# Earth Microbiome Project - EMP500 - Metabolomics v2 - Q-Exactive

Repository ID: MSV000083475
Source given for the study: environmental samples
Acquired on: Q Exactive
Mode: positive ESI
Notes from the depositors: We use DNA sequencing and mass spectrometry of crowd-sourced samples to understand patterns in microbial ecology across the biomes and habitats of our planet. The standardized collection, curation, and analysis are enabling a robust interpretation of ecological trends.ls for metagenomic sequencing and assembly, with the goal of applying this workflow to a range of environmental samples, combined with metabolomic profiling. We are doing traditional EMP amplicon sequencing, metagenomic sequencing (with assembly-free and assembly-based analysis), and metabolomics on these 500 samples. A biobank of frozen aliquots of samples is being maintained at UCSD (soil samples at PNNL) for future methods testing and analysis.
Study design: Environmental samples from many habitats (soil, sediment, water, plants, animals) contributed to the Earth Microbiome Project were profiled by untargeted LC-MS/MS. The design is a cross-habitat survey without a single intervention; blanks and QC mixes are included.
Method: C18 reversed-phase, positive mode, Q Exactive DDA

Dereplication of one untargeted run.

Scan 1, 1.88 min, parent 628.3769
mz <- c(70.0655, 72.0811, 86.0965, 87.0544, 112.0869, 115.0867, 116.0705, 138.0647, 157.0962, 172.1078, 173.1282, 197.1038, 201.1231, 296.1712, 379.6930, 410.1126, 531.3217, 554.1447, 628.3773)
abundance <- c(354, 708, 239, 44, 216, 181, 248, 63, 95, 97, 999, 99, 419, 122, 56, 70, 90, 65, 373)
ion <- c("C4H8N+", "C4H10N+", "C5H12N+", "C3H7N2O+", "C5H10N3+", "C5H11N2O+", "C5H10NO2+", NA, "C7H13N2O2+", "C7H14N3O2+", "C8H17N2O2+", "C8H13N4O2+", "C9H17N2O3+", "C13H22N5O3+", NA, NA, NA, NA, "C27H50N9O8+ (precursor)")
Which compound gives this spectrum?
Ion C27H50N9O8+, likely [M+H]+ of C27H49N9O8; structure open.

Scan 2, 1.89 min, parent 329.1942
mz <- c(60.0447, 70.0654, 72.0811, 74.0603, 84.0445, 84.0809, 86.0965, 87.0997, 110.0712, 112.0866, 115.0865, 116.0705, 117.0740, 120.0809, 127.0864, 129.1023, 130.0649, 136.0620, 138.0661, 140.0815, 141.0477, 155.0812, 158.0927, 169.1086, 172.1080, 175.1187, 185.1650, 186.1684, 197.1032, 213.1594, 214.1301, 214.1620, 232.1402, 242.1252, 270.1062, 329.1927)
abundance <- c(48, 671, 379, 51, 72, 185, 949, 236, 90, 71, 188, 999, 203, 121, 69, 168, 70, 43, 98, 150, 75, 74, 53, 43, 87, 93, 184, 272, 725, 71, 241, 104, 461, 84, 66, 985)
ion <- c("C2H6NO+", "C4H8N+", "C4H10N+", "C3H8NO+", "C4H6NO+", "C5H10N+", "C5H12N+", NA, "C5H8N3+", "C5H10N3+", "C5H11N2O+", "C5H10NO2+", NA, "C8H10N+", "C6H11N2O+", "C6H13N2O+", "C9H8N+ (loss of C4H17N5O4)", "C5H6N5+ (loss of C8H19NO4)", "C6H8N3O+ (loss of C7H17N3O3)", "C6H10N3O+ (loss of C7H15N3O3)", NA, "C7H11N2O2+ (loss of C6H14N4O2)", "C6H12N3O2+ (loss of C7H13N3O2)", "C7H13N4O+ (loss of C6H12N2O3)", "C7H14N3O2+ (loss of C6H11N3O2)", "C6H15N4O2+ (loss of C7H10N2O2)", "C10H21N2O+ (loss of C3H4N4O3)", NA, "C8H13N4O2+ (loss of C5H12N2O2)", "C11H21N2O2+ (loss of C2H4N4O2)", "C8H16N5O2+ (loss of C5H9NO2)", NA, "C8H18N5O3+ (loss of C5H7NO)", "C9H16N5O3+ (loss of C4H9NO)", NA, "C13H25N6O4+ (precursor)")
What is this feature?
Ion C13H25N6O4+, likely [M+H]+ of C13H24N6O4; structure open. Class: Polypeptides.

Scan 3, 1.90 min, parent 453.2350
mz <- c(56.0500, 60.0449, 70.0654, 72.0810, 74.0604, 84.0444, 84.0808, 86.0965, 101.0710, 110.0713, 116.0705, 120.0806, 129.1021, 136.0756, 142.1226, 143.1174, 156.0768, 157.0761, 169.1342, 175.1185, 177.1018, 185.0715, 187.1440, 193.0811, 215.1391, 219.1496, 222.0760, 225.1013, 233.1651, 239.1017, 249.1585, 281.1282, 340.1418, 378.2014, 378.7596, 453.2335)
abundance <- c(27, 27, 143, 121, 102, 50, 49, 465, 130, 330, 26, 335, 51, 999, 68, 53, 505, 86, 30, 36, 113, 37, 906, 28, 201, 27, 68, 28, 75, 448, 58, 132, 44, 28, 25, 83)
ion <- c(NA, NA, "C4H8N+", "C4H10N+", "C3H8NO+", "C4H6NO+", "C5H10N+", "C5H12N+", "C4H9N2O+", "C5H8N3+", NA, "C8H10N+", "C6H13N2O+", "C8H10NO+", "C8H16NO+", "C7H15N2O+", "C6H10N3O2+", "C10H9N2+", NA, NA, "C10H13N2O+", NA, "C9H19N2O2+", NA, "C10H19N2O3+", NA, "C11H12NO4+", NA, "C14H21N2O+", "C11H15N2O4+", NA, NA, NA, NA, NA, "C21H33N4O7+ (precursor)")
What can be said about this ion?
Ion C21H33N4O7+, likely [M+H]+ of C21H32N4O7; structure open. Class: Polypeptides.

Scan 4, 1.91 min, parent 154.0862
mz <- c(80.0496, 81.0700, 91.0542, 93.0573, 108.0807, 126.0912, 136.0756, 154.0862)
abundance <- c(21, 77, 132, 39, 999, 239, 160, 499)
ion <- c(NA, "C6H9+ (loss of C2H3NO2)", "C7H7+ (loss of CH5NO2)", NA, "C7H10N+ (loss of CH2O2)", "C7H12NO+ (loss of CO)", "C8H10NO+ (loss of H2O)", "C8H12NO2+ (precursor)")
What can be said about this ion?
Ion formula C8H12NO2+; adduct and structure open.

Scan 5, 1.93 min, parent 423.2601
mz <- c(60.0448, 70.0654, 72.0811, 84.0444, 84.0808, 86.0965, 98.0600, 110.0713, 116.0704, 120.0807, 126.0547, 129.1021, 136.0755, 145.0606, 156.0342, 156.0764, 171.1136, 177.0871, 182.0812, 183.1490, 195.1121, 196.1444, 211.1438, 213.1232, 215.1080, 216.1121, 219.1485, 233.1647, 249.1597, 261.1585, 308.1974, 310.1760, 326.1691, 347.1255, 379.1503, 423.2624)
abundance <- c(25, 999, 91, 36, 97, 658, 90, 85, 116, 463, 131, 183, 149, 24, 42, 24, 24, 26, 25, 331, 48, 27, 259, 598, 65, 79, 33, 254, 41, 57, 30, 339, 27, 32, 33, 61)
ion <- c(NA, "C4H8N+", "C4H10N+", NA, "C5H10N+", "C5H12N+", "C5H8NO+", "C5H8N3+", "C5H10NO2+", "C8H10N+", "C6H8NO2+", "C6H13N2O+", "C8H10NO+", NA, NA, NA, NA, NA, NA, "C10H19N2O+", "C10H15N2O2+", NA, "C11H19N2O2+", "C10H17N2O3+", NA, "C12H14N3O+", NA, "C14H21N2O+ (loss of C7H14N2O4)", "C14H21N2O2+ (loss of C7H14N2O3)", NA, NA, "C15H24N3O4+ (loss of C6H11NO)", NA, NA, NA, "C21H35N4O5+ (precursor)")
Best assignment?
Ion C21H35N4O5+, likely [M+H]+ of C21H34N4O5; structure open. Class: Polypeptides.
Structure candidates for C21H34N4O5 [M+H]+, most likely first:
- CC(C)CC(N)C(=O)N1CCCC1C(=O)N1CCCC1C(=O)N1CCCC1C(=O)O (in silico) 0.12
- CCC(C)C(N)C(=O)N1CCCC1C(=O)N1CCCC1C(=O)N1CCCC1C(=O)O (in silico) 0.09
- something else 0.79

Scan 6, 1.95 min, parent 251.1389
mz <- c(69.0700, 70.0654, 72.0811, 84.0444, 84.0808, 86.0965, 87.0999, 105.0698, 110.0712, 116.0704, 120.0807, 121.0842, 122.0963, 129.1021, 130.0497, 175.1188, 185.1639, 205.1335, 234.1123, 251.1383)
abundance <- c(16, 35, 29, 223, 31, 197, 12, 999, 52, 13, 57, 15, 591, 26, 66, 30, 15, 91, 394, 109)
ion <- c(NA, NA, NA, "C4H6NO+ (loss of C9H13NO2)", NA, "C5H12N+ (loss of C8H7NO3)", NA, "C8H9+ (loss of C5H10N2O3)", NA, NA, "C8H10N+ (loss of C5H9NO3)", NA, "C8H12N+ (loss of C5H7NO3)", NA, "C5H8NO3+ (loss of C8H11N)", NA, NA, "C12H17N2O+ (loss of CH2O2)", "C13H16NO3+ (loss of NH3)", "C13H19N2O3+ (precursor)")
What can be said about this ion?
Ion C13H19N2O3+, likely [M+H]+ of C13H18N2O3; structure open. Class: Carboxylic acids and derivatives.
Structure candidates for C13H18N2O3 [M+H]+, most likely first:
- 2-amino-5-oxo-5-(2-phenylethylamino)pentanoic acid, NC(CCC(=O)NCCc1ccccc1)C(=O)O (in silico) 0.23
- something else 0.77

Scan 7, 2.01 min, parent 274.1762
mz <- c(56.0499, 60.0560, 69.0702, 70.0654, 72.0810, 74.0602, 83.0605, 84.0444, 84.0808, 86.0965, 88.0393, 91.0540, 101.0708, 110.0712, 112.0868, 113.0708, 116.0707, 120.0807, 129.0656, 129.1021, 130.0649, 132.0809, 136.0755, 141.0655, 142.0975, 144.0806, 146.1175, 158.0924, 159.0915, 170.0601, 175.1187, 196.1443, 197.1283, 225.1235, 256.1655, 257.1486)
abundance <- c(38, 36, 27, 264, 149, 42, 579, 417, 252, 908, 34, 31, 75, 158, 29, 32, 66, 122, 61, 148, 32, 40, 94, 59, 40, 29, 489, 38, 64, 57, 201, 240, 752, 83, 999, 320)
ion <- c(NA, NA, NA, "C4H8N+", "C4H10N+", "C3H8NO+", "C4H7N2+ (loss of C8H17NO4)", "C4H6NO+ (loss of C8H18N2O3)", "C5H10N+ (loss of C7H14N2O4)", "C5H12N+ (loss of C7H12N2O4)", NA, NA, "C4H9N2O+ (loss of C8H15NO3)", "C5H8N3+ (loss of C7H16O4)", NA, NA, "C5H10NO2+ (loss of C7H14N2O2)", "C8H10N+ (loss of C4H14N2O4)", "C5H9N2O2+ (loss of C7H15NO2)", "C6H13N2O+ (loss of C6H11NO3)", NA, "C9H10N+ (loss of C3H14N2O4)", "C8H10NO+ (loss of C4H14N2O3)", "C6H9N2O2+ (loss of C6H15NO2)", "C6H12N3O+ (loss of C6H12O3)", NA, "C7H16NO2+ (loss of C5H8N2O2)", NA, "C10H11N2+ (loss of C2H13NO4)", NA, NA, "C10H18N3O+ (loss of C2H6O3)", "C10H17N2O2+ (loss of C2H7NO2)", "C11H17N2O3+ (loss of CH7NO)", "C12H22N3O3+ (loss of H2O)", "C12H21N2O4+ (loss of NH3)")
What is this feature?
Ion C12H24N3O4+, likely [M+H]+ of C12H23N3O4; structure open. Class: Carboxylic acids and derivatives.
Structure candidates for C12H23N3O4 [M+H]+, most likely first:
- COC(=O)C(CC(C)C)NC(=O)C(N)CCC(N)=O (in silico) 0.18
- something else 0.82

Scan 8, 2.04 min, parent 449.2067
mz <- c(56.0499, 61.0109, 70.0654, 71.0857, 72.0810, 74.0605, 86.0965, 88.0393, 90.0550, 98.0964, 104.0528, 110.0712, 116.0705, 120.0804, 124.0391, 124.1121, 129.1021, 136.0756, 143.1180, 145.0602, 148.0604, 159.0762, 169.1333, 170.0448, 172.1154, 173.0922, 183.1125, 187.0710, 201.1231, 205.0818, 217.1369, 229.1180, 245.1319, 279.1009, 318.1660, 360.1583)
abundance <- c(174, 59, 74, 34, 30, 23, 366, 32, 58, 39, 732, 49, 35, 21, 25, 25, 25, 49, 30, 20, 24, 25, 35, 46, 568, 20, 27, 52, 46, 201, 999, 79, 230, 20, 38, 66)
ion <- c("C3H6N+", "C2H5S+", "C4H8N+", NA, NA, NA, "C5H12N+", NA, "C3H8NO2+", NA, "C4H10NS+", "C5H8N3+", NA, NA, NA, NA, NA, "C8H10NO+", NA, NA, NA, NA, NA, "C7H8NO4+", "C9H18NS+", NA, NA, "C7H11N2O4+", "C9H17N2O3+", "C7H13N2O5+", "C10H21N2OS+", "C10H17N2O4+", "C11H21N2O2S+", NA, NA, "C15H26N3O5S+ (loss of C3H7NO2)")
Identity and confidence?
Ion C18H33N4O7S+, likely [M+H]+ of C18H32N4O7S; structure open. Class: Polypeptides.
Structure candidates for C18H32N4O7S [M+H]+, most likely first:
- CSCCC(N)C(=O)NC(CC(C)C)C(=O)NC(CC(=O)O)C(=O)NC(C)C(=O)O (in silico) 0.11
- something else 0.89

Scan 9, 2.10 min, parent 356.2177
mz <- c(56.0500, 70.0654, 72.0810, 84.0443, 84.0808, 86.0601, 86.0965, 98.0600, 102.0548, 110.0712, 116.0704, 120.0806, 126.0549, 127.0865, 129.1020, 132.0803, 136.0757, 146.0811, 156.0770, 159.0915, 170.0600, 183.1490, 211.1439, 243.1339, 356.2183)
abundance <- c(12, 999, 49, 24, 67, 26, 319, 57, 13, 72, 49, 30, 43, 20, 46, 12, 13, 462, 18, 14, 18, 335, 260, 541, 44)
ion <- c(NA, "C4H8N+", "C4H10N+", "C4H6NO+", "C5H10N+", "C4H8NO+", "C5H12N+", "C5H8NO+", NA, NA, "C5H10NO2+", NA, "C6H8NO2+", NA, "C6H13N2O+", NA, NA, "C6H12NO3+", NA, NA, NA, "C10H19N2O+ (loss of C7H11NO4)", "C11H19N2O2+ (loss of C6H11NO3)", "C11H19N2O4+ (loss of C6H11NO)", "C17H30N3O5+ (precursor)")
Annotation?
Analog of diprotin A (CCC(C)C(N)C(=O)N1CCCC1C(=O)NC(C(=O)O)C(C)CC); mass difference +13.9793, +O -H2. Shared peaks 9, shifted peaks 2. That gives C17H29N3O5 ([M+H]+). Suggests CH2 oxidized to a carbonyl. The scaffold is a hypothesis.

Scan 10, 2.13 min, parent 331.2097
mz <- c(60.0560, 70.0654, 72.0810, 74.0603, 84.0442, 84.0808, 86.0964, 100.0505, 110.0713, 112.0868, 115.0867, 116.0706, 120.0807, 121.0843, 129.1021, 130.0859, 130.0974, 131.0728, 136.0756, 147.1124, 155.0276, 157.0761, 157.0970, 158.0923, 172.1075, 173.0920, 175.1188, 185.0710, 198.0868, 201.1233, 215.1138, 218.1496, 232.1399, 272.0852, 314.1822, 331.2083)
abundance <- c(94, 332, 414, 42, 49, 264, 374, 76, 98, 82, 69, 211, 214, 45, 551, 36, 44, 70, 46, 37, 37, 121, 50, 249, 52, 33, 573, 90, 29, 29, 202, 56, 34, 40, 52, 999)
ion <- c(NA, "C4H8N+", "C4H10N+", "C3H8NO+", "C4H6NO+", "C5H10N+", "C5H12N+", "C3H6N3O+", "C5H8N3+", "C5H10N3+", "C5H11N2O+", "C5H10NO2+", "C8H10N+", NA, "C6H13N2O+", "C6H12NO2+", "C5H12N3O+", "C9H9N+•", "C8H10NO+ (loss of C5H17N5O3)", "C6H15N2O2+ (loss of C7H12N4O2)", NA, "C10H9N2+ (loss of C3H18N4O4)", "C7H13N2O2+ (loss of C6H14N4O2)", "C6H12N3O2+ (loss of C7H15N3O2)", "C7H14N3O2+ (loss of C6H13N3O2)", "C7H13N2O3+ (loss of C6H14N4O)", "C6H15N4O2+ (loss of C7H12N2O2)", NA, "C8H12N3O3+ (loss of C5H15N3O)", "C9H17N2O3+ (loss of C4H10N4O)", "C8H15N4O3+ (loss of C5H12N2O)", "C9H20N3O3+ (loss of C4H7N3O)", "C8H18N5O3+ (loss of C5H9NO)", NA, "C13H24N5O4+ (loss of NH3)", "C13H27N6O4+ (precursor)")
What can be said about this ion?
Ion C13H27N6O4+, likely [M+H]+ of C13H26N6O4; structure open.

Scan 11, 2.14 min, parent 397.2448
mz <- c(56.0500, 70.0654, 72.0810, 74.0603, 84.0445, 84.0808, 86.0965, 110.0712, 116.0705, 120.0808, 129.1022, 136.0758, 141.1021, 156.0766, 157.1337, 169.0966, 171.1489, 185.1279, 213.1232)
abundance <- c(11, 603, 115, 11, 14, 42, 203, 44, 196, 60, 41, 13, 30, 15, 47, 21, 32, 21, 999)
ion <- c(NA, "C4H8N+", "C4H10N+", NA, NA, "C5H10N+", "C5H12N+", "C5H8N3+", "C5H10NO2+", "C8H10N+", "C6H13N2O+", NA, NA, NA, "C8H17N2O+", NA, NA, NA, "C10H17N2O3+ (loss of C9H16N2O2)")
Best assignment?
Ion C19H33N4O5+, likely [M+H]+ of C19H32N4O5; structure open. Class: Polypeptides.
Structure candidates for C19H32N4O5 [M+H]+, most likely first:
- CC(C)CC(NC(=O)C(C)N)C(=O)N1CCCC1C(=O)N1CCCC1C(=O)O (in silico) 0.09
- CCC(C)C(NC(=O)C(C)N)C(=O)N1CCCC1C(=O)N1CCCC1C(=O)O (in silico) 0.07
- CC(C)CC(N)C(=O)NC(C)C(=O)N1CCCC1C(=O)N1CCCC1C(=O)O (in silico) 0.03
- something else 0.81

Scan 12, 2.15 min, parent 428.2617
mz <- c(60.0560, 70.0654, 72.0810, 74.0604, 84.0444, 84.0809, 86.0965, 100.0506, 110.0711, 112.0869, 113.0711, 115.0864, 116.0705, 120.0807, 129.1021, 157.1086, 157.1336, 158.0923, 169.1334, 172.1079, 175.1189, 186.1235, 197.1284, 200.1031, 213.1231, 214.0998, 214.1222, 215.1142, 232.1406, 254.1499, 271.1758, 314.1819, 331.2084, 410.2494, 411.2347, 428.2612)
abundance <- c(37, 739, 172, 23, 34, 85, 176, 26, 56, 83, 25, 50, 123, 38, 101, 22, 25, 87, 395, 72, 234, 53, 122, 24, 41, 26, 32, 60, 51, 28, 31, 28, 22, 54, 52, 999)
ion <- c(NA, "C4H8N+", "C4H10N+", NA, "C4H6NO+", "C5H10N+", "C5H12N+", NA, "C5H8N3+", "C5H10N3+", NA, "C5H11N2O+", "C5H10NO2+", "C8H10N+", "C6H13N2O+", NA, NA, "C6H12N3O2+", "C9H17N2O+", "C7H14N3O2+", "C6H15N4O2+", "C8H16N3O2+", "C10H17N2O2+", NA, "C10H17N2O3+", NA, "C14H16NO+", "C8H15N4O3+", "C8H18N5O3+ (loss of C10H16N2O2)", NA, "C12H23N4O3+ (loss of C6H11N3O2)", NA, NA, "C18H32N7O4+ (loss of H2O)", "C18H31N6O5+ (loss of NH3)", "C18H34N7O5+ (precursor)")
What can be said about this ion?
Ion C18H34N7O5+, likely [M+H]+ of C18H33N7O5; structure open. Class: Polypeptides.
Structure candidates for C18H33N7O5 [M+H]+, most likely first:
- CC(C)C(NC(=O)C1CCCN1)C(=O)NCC(=O)NC(CCCNC(=N)N)C(=O)O (in silico) 0.20
- something else 0.80
